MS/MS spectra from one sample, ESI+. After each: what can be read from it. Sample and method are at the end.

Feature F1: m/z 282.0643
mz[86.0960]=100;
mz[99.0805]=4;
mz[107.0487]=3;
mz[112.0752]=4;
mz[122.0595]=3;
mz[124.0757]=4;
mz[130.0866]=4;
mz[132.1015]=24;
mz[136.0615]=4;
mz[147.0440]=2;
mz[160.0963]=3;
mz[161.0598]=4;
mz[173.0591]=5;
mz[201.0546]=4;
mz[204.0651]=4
The ion is C9H16NO7S+. This ion alone may not settle the call. (p = 0.96). RT 115 s.
Fragment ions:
- 86.0960 = C5H12N+
- 112.0752 = C6H10NO+
- 132.1015 = C6H14NO2+

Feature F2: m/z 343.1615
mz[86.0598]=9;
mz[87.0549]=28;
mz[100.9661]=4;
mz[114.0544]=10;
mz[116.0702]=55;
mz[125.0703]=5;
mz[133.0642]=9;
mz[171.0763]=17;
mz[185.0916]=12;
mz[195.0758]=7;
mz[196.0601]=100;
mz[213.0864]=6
Ion C14H23N4O6+, likely [M+H]+ of C14H22N4O6; structure open. (p = 0.99). RT 116 s.
Fragment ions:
- 86.0598 = C4H8NO+
- 87.0549 = C3H7N2O+
- 114.0544 = C5H8NO2+
- 116.0702 = C5H10NO2+
- 125.0703 = C6H9N2O+
- 133.0642 = C9H9O+
- 171.0763 = C7H11N2O3+
- 185.0916 = C8H13N2O3+
- 195.0758 = C9H11N2O3+
- 196.0601 = C9H10NO4+
- 213.0864 = C9H13N2O4+
Ranked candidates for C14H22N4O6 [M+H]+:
- 20% CC(=O)NC(C)C(=O)NC(CC(N)=O)C(=O)N1CCCC1C(=O)O (in silico)
- 80% not listed

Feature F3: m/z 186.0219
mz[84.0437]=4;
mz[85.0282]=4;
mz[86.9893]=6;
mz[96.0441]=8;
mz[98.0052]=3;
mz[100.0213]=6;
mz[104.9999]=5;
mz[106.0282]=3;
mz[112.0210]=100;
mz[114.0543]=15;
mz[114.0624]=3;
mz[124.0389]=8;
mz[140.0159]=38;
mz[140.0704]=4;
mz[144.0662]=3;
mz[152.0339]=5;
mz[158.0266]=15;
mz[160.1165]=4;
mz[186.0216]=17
The ion is C7H8NO3S+. Class: Carboxylic acids and derivatives. (p = 1.00). RT 122 s.
Fragment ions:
- 84.0437 = C4H6NO+
- 85.0282 = C4H5O2+
- 86.9893 = C3H3OS+ (C4H5NO2 lost)
- 96.0441 = C5H6NO+ (C2H2O2S lost)
- 100.0213 = C4H6NS+ (C3H2O3 lost)
- 104.9999 = C3H5O2S+ (C4H3NO lost)
- 112.0210 = C5H6NS+ (C2H2O3 lost)
- 114.0543 = C5H8NO2+ (C2OS lost)
- 124.0389 = C6H6NO2+ (CH2OS lost)
- 140.0159 = C6H6NOS+ (CH2O2 lost)
- 152.0339 = C7H6NO3+ (H2S lost)
- 158.0266 = C6H8NO2S+ (CO lost)
- 186.0216 = C7H8NO3S+ (precursor)

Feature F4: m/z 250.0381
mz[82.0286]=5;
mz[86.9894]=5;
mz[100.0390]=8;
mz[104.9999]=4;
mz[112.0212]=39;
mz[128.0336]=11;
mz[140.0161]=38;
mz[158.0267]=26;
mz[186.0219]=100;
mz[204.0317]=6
Ion C8H12NO6S+, likely [M+H]+ of C8H11NO6S; structure open. Class: Carboxylic acids and derivatives. (p = 0.98). RT 126 s.
Fragment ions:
- 82.0286 = C4H4NO+
- 86.9894 = C3H3OS+
- 100.0390 = C4H6NO2+
- 104.9999 = C3H5O2S+
- 112.0212 = C5H6NS+
- 128.0336 = C5H6NO3+
- 140.0161 = C6H6NOS+
- 158.0267 = C6H8NO2S+ (C2H4O4 lost)
- 186.0219 = C7H8NO3S+ (CH2O2 + H2O lost)
- 204.0317 = C7H10NO4S+ (CH2O2 lost)
Ranked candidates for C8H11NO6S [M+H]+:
- 30% 2-(2-carboxyethyl)-1,3-thiazolidine-2,4-dicarboxylic acid, O=C(O)CCC1(C(=O)O)NC(C(=O)O)CS1
- 6% O=C(O)CCC(=NC(CS)C(=O)O)C(=O)O (in silico)
- 64% not listed

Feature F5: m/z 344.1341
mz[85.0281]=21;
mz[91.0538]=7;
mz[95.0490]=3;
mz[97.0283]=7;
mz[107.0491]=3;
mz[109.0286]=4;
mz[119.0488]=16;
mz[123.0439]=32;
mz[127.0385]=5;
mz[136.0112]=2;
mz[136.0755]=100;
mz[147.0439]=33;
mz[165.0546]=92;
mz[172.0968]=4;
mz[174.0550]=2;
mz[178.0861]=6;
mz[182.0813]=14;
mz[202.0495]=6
The ion is C15H22NO8+. Class: Carboxylic acids and derivatives. (p = 1.00). RT 157 s.
Fragment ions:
- 85.0281 = C4H5O2+
- 91.0538 = C7H7+
- 97.0283 = C5H5O2+
- 119.0488 = C8H7O+
- 123.0439 = C7H7O2+
- 127.0385 = C6H7O3+
- 136.0755 = C8H10NO+
- 147.0439 = C9H7O2+
- 165.0546 = C9H9O3+
- 178.0861 = C10H12NO2+
- 182.0813 = C9H12NO3+

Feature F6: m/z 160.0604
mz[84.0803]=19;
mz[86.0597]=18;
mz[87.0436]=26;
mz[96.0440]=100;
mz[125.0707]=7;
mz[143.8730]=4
The ion is C6H10NO4+. (p = 0.95). RT 157 s.
Fragment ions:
- 86.0597 = C4H8NO+ (C2H2O3 lost)
- 87.0436 = C4H7O2+ (C2H3NO2 lost)
- 96.0440 = C5H6NO+ (CH2O2 + H2O lost)

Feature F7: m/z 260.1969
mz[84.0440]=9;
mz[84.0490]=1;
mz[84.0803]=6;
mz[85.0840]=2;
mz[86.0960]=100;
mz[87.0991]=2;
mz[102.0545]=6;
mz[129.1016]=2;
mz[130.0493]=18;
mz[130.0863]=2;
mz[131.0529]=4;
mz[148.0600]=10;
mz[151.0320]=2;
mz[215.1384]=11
Ion C12H26N3O3+, likely [M+H]+ of C12H25N3O3; structure open. Class: Carboxylic acids and derivatives. (p = 0.96). RT 160 s.
Fragment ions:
- 84.0440 = C4H6NO+
- 84.0803 = C5H10N+
- 86.0960 = C5H12N+
- 102.0545 = C4H8NO2+
- 130.0493 = C5H8NO3+
- 215.1384 = C10H19N2O3+ (C2H7N lost)
Ranked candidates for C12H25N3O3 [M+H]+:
- 17% isoleucyl-lysine, CCC(C)C(N)C(=O)NC(CCCCN)C(=O)O
- 10% leucyllysine, CC(C)CC(N)C(=O)NC(CCCCN)C(=O)O
- 4% H-Lys-Leu-OH, CC(C)CC(NC(=O)C(N)CCCCN)C(=O)O
- 4% Lysyl-Isoleucine, CCC(C)C(NC(=O)C(N)CCCCN)C(=O)O
- 65% not listed

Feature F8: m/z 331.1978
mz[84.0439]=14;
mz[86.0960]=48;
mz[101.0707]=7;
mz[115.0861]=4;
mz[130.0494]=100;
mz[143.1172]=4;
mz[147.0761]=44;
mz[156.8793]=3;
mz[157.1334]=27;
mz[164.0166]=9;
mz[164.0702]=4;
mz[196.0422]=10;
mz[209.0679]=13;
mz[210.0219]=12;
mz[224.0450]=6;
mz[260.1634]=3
Ion C14H27N4O5+, likely [M+H]+ of C14H26N4O5; structure open. Class: Polypeptides. (p = 0.95). RT 169 s.
Fragment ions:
- 84.0439 = C4H6NO+
- 86.0960 = C5H12N+
- 101.0707 = C4H9N2O+
- 115.0861 = C5H11N2O+
- 130.0494 = C5H8NO3+
- 147.0761 = C5H11N2O3+
- 157.1334 = C8H17N2O+
- 164.0702 = C9H10NO2+
Ranked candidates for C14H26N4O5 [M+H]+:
- 25% Ala-Leu-Gln, CC(C)CC(NC(=O)C(C)N)C(=O)NC(CCC(N)=O)C(=O)O
- 11% Ala-Ile-Gln, CCC(C)C(NC(=O)C(C)N)C(=O)NC(CCC(N)=O)C(=O)O
- 64% not listed

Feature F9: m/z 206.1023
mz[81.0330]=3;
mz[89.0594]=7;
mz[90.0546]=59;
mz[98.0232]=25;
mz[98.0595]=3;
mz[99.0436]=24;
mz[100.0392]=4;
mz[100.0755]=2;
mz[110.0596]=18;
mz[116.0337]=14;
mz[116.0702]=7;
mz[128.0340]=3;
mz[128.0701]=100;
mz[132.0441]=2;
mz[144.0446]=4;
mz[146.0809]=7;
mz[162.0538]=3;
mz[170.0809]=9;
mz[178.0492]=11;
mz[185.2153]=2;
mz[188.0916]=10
Ion C8H16NO5+, likely [M+H]+ of C8H15NO5; structure open. (p = 0.99). RT 172 s.
Fragment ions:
- 89.0594 = C4H9O2+
- 90.0546 = C3H8NO2+
- 98.0232 = C4H4NO2+
- 99.0436 = C5H7O2+
- 100.0392 = C4H6NO2+
- 110.0596 = C6H8NO+ (C2H8O4 lost)
- 116.0337 = C4H6NO3+ (C4H10O2 lost)
- 116.0702 = C5H10NO2+ (C3H6O3 lost)
- 128.0701 = C6H10NO2+ (C2H6O3 lost)
- 146.0809 = C6H12NO3+ (C2H4O2 lost)
- 170.0809 = C8H12NO3+ (2 H2O lost)
- 188.0916 = C8H14NO4+ (H2O lost)
Ranked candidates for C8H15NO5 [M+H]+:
- 39% 3-[(2,3-dihydroxy-3-methylbutanoyl)amino]propanoic acid, CC(C)(O)C(O)C(=O)NCCC(=O)O
- 9% 3-[(2,4-dihydroxy-3-methylbutanoyl)amino]propanoic acid, CC(CO)C(O)C(=O)NCCC(=O)O
- 52% not listed

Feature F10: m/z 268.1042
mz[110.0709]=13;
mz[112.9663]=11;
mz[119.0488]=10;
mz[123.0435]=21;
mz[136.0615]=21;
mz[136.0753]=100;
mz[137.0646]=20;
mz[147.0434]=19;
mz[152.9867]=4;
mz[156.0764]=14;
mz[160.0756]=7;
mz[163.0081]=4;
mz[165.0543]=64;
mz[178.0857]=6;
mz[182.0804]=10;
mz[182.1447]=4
The ion is C10H14N5O4+. Class: Purine nucleosides. (p = 0.94). RT 172 s.
Fragment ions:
- 110.0709 = C5H8N3+
- 123.0435 = C7H7O2+
- 136.0615 = C5H6N5+
- 136.0753 = C8H10NO+
- 156.0764 = C6H10N3O2+

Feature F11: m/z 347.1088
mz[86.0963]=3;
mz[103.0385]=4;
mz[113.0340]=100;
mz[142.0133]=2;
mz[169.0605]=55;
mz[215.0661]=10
Ion C13H19N2O9+, likely [M+H]+ of C13H18N2O9; structure open. Class: Pyrimidine nucleosides. (p = 0.95). RT 174 s.
Fragment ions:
- 103.0385 = C4H7O3+
- 113.0340 = C4H5N2O2+
- 169.0605 = C7H9N2O3+
- 215.0661 = C8H11N2O5+

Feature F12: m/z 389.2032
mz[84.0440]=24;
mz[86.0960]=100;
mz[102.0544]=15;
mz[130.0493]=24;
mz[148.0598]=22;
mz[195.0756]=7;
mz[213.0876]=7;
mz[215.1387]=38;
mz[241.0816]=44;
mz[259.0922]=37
Ion C16H29N4O7+, likely [M+H]+ of C16H28N4O7; structure open. (p = 0.94). RT 174 s.
Fragment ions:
- 84.0440 = C4H6NO+
- 86.0960 = C5H12N+
- 102.0544 = C4H8NO2+
- 130.0493 = C5H8NO3+
- 148.0598 = C5H10NO4+
- 195.0756 = C9H11N2O3+
- 215.1387 = C10H19N2O3+
- 241.0816 = C10H13N2O5+
- 259.0922 = C10H15N2O6+

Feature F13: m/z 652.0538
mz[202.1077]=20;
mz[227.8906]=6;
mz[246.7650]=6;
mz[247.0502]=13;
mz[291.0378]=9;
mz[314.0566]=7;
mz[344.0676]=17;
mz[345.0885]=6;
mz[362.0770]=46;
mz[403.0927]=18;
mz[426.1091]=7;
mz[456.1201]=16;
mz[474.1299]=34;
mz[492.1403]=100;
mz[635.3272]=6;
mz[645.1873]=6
Not annotated. RT 180 s.

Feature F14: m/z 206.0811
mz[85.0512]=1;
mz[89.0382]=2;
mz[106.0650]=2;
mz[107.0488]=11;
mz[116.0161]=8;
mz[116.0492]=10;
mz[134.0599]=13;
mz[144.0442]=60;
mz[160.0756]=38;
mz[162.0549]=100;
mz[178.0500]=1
Ion C11H12NO3+, likely [M+H]+ of C11H11NO3; structure open. (p = 0.91). RT 184 s.
Fragment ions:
- 107.0488 = C7H7O+ (C4H5NO2 lost)
- 116.0492 = C8H6N+ (C3H6O3 lost)
- 134.0599 = C8H8NO+ (C3H4O2 lost)
- 144.0442 = C9H6NO+ (C2H6O2 lost)
- 160.0756 = C10H10NO+ (CH2O2 lost)
- 162.0549 = C9H8NO2+ (C2H4O lost)

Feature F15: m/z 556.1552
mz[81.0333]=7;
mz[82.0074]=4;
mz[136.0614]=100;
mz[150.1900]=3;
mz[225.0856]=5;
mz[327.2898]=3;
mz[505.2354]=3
Ion C20H27N7O10P+, likely [M+H]+ of C20H26N7O10P; structure open. (p = 0.95). RT 188 s.
Fragment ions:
- 81.0333 = C5H5O+
- 136.0614 = C5H6N5+
Ranked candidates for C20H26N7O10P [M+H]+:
- 47% Cc1cn(C2CC(OP(=O)(O)OCC3OC(n4cnc5c(N)ncnc54)CC3O)C(CO)O2)c(=O)[nH]c1=O
- 10% Cc1cn(C2CC(O)C(COP(=O)(O)OC3CC(n4cnc5c(N)ncnc54)OC3CO)O2)c(=O)[nH]c1=O
- 3% Cc1cn(C2CC(OP(=O)(O)OC3CC(n4cnc5c(N)ncnc54)OC3CO)C(CO)O2)c(=O)[nH]c1=O (in silico)
- 40% not listed

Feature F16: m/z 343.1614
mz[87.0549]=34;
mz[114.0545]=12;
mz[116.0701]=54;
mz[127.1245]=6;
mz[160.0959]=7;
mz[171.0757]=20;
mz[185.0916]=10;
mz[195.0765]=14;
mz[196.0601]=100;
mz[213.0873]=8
Ion C14H23N4O6+, likely [M+H]+ of C14H22N4O6; structure open. (p = 0.99). RT 190 s.
Fragment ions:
- 87.0549 = C3H7N2O+
- 114.0545 = C5H8NO2+
- 116.0701 = C5H10NO2+
- 160.0959 = C7H14NO3+
- 171.0757 = C7H11N2O3+
- 185.0916 = C8H13N2O3+
- 195.0765 = C9H11N2O3+
- 196.0601 = C9H10NO4+
- 213.0873 = C9H13N2O4+
Ranked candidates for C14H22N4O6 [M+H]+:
- 20% CC(=O)NC(C)C(=O)NC(CC(N)=O)C(=O)N1CCCC1C(=O)O (in silico)
- 80% not listed

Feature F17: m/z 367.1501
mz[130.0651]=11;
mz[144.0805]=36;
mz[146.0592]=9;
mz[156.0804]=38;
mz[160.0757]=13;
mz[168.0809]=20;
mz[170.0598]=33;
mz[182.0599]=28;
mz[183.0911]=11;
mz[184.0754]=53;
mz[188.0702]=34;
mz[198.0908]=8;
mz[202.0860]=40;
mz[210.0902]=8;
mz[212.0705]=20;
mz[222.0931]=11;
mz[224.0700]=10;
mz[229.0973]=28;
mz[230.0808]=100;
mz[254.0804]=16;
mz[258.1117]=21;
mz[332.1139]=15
Best formula C17H22N2O7 as [M+H]+; not identified further. RT 196 s.
Fragment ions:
- 130.0651 = C9H8N+
- 144.0805 = C10H10N+
- 146.0592 = C9H8NO+
- 156.0804 = C11H10N+
- 160.0757 = C10H10NO+
- 168.0809 = C12H10N+
- 170.0598 = C11H8NO+
- 182.0599 = C12H8NO+
- 183.0911 = C12H11N2+
- 184.0754 = C12H10NO+
- 188.0702 = C11H10NO2+
- 198.0908 = C13H12NO+
- 202.0860 = C12H12NO2+
- 210.0902 = C14H12NO+
- 224.0700 = C14H10NO2+
- 229.0973 = C13H13N2O2+
- 230.0808 = C13H12NO3+
- 254.0804 = C15H12NO3+
- 258.1117 = C15H16NO3+

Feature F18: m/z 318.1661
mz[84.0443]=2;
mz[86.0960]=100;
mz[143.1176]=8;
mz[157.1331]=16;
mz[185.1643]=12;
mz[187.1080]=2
Ion C13H24N3O6+, likely [M+H]+ of C13H23N3O6; structure open. Class: Polypeptides. (p = 0.94). RT 198 s.
Fragment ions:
- 86.0960 = C5H12N+
- 143.1176 = C7H15N2O+
- 157.1331 = C8H17N2O+
- 185.1643 = C10H21N2O+

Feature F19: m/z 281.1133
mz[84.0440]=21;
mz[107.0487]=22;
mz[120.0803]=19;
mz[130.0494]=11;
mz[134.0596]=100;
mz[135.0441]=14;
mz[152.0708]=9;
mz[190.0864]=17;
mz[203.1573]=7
Ion C13H17N2O5+, likely [M+H]+ of C13H16N2O5; structure open. Class: Carboxylic acids and derivatives. (p = 0.98). RT 201 s.
Fragment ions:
- 84.0440 = C4H6NO+
- 107.0487 = C7H7O+
- 120.0803 = C8H10N+
- 130.0494 = C5H8NO3+
- 134.0596 = C8H8NO+
- 135.0441 = C8H7O2+
- 152.0708 = C8H10NO2+
- 190.0864 = C11H12NO2+ (C2H5NO3 lost)
Ranked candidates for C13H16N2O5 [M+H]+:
- 20% NC(CCC(=O)NCc1ccc(C(=O)O)cc1)C(=O)O
- 13% NC(CCC(=O)NCC(=O)c1ccc(O)cc1)C(=O)O (in silico)
- 4% 2-[[4-(aminomethyl)benzoyl]amino]pentanedioic acid, NCc1ccc(C(=O)NC(CCC(=O)O)C(=O)O)cc1
- 63% not listed

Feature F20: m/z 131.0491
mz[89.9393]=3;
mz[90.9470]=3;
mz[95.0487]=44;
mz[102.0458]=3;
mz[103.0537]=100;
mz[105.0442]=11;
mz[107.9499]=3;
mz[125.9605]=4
The ion is C9H7O+. (p = 1.00). RT 215 s.
Fragment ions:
- 103.0537 = C8H7+ (CO lost)

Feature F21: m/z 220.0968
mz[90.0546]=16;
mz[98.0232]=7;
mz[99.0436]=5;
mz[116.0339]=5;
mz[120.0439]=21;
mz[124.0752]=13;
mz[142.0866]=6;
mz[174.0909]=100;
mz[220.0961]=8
The ion is C12H14NO3+. (p = 1.00). RT 226 s.
Fragment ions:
- 90.0546 = C3H8NO2+
- 98.0232 = C4H4NO2+
- 99.0436 = C5H7O2+
- 116.0339 = C4H6NO3+
- 120.0439 = C7H6NO+
- 124.0752 = C7H10NO+ (C5H4O2 lost)
- 174.0909 = C11H12NO+ (CH2O2 lost)
- 220.0961 = C12H14NO3+ (precursor)

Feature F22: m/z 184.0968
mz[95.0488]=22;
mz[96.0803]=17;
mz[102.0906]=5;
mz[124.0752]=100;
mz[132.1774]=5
The ion is C9H14NO3+. May be an in-source fragment. (p = 1.00). RT 233 s.
Fragment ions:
- 95.0488 = C6H7O+ (C3H7NO2 lost)
- 96.0803 = C6H10N+ (C3H4O3 lost)
- 102.0906 = C5H12NO+ (C4H2O2 lost)
- 124.0752 = C7H10NO+ (C2H4O2 lost)

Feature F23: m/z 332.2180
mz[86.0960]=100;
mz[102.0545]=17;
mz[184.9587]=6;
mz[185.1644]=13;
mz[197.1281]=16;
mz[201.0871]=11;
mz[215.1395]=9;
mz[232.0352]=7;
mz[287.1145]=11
Ion C15H30N3O5+, likely [M+H]+ of C15H29N3O5; structure open. (p = 0.94). RT 235 s.
Fragment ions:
- 86.0960 = C5H12N+
- 102.0545 = C4H8NO2+
- 185.1644 = C10H21N2O+
- 197.1281 = C10H17N2O2+
- 201.0871 = C8H13N2O4+
Ranked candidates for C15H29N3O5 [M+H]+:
- 9% Leu-Val-Thr, CC(C)CC(N)C(=O)NC(C(=O)NC(C(=O)O)C(C)O)C(C)C
- 5% Val-Leu-Thr, CC(C)CC(NC(=O)C(N)C(C)C)C(=O)NC(C(=O)O)C(C)O
- 4% Ile-Val-Thr, CCC(C)C(N)C(=O)NC(C(=O)NC(C(=O)O)C(C)O)C(C)C
- 82% not listed

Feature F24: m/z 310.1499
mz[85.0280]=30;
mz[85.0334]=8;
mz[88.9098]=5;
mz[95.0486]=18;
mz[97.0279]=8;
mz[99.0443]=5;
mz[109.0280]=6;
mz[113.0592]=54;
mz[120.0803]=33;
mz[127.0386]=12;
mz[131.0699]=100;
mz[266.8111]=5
The ion is C12H24NO8+. (p = 1.00). RT 240 s.
Fragment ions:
- 85.0280 = C4H5O2+
- 95.0486 = C6H7O+
- 97.0279 = C5H5O2+
- 99.0443 = C5H7O2+
- 109.0280 = C6H5O2+
- 113.0592 = C6H9O2+
- 127.0386 = C6H7O3+
- 131.0699 = C6H11O3+

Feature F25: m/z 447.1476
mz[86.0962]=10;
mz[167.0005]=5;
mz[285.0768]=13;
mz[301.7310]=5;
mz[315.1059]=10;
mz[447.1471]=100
Not annotated. RT 240 s.

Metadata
Acquired on: Orbitrap Fusion
Run type: pooled QC
Method: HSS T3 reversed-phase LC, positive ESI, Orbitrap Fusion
Dataset: Sorghum Root Metabolomics
Accession: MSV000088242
